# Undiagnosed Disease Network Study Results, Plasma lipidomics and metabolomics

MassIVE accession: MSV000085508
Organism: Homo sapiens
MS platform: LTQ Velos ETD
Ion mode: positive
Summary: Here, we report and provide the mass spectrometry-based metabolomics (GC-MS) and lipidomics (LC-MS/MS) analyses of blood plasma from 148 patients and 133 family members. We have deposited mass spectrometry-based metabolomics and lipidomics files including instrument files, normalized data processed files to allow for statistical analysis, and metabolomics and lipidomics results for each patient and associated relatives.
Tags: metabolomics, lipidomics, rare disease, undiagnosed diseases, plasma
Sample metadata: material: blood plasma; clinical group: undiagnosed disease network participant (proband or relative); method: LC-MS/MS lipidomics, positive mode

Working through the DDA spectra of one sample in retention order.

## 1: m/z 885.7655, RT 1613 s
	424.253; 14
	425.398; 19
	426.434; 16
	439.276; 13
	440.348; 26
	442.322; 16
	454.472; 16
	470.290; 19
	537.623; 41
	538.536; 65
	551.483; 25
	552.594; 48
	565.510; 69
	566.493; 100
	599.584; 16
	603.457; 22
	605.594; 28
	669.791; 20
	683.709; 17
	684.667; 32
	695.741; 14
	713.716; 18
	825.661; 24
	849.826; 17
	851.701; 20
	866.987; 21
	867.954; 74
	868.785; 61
Composition C55H101N2O6+; not identified further. This ion alone may not settle the call.
Assigned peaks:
425.398 = C27H53O3+
442.322 = C32H42O+•
470.290 = C28H40NO5+
538.536 = C38H68N+
551.483 = C38H63O2+
565.510 = C38H65N2O+
566.493 = C38H64NO2+
683.709 = C48H91O+
684.667 = C46H86NO2+

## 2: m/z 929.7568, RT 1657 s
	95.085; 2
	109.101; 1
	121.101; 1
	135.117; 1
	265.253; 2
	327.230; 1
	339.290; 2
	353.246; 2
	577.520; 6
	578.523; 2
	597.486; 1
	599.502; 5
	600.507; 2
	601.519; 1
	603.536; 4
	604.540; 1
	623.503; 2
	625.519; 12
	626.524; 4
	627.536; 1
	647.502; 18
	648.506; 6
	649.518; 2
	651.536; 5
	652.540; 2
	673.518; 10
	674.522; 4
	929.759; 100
Ion formula probably C59H102NaO6+.
Assigned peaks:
95.085 = C7H11+
109.101 = C8H13+
121.101 = C9H13+
135.117 = C10H15+
265.253 = C18H33O+
327.230 = C20H32NaO2+
339.290 = C21H39O3+
353.246 = C22H34NaO2+
577.520 = C37H69O4+
603.536 = C39H71O4+
627.536 = C41H71O4+
651.536 = C43H71O4+
673.518 = C43H70NaO4+
929.759 = precursor

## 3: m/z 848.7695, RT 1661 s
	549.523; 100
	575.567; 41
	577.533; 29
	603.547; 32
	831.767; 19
Ion formula probably C53H102NO6+.
Assigned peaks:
549.523 = C36H69O3+
831.767 = C53H101NO5+•

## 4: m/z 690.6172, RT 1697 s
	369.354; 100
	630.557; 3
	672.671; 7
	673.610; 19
Level 3: CE 20:4 | C47H76O2 | [M+NH4]+.

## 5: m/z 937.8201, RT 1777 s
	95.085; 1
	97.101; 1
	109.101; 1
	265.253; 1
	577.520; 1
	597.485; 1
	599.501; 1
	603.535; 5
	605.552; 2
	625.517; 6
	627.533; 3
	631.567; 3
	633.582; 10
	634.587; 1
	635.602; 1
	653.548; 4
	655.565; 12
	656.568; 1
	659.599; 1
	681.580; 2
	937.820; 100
Likely formula C59H110O6 ([M+Na]+, ion C59H110NaO6+). Class: Glycerolipids.
Assigned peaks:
95.085 = C7H11+
97.101 = C7H13+
109.101 = C8H13+
265.253 = C18H33O+
577.520 = C37H69O4+
597.485 = C37H66NaO4+
599.501 = C37H68NaO4+
603.535 = C39H71O4+
605.552 = C39H73O4+
625.517 = C39H70NaO4+
631.567 = C41H75O4+
653.548 = C41H74NaO4+
659.599 = C43H79O4+
681.580 = C43H78NaO4+
937.820 = precursor
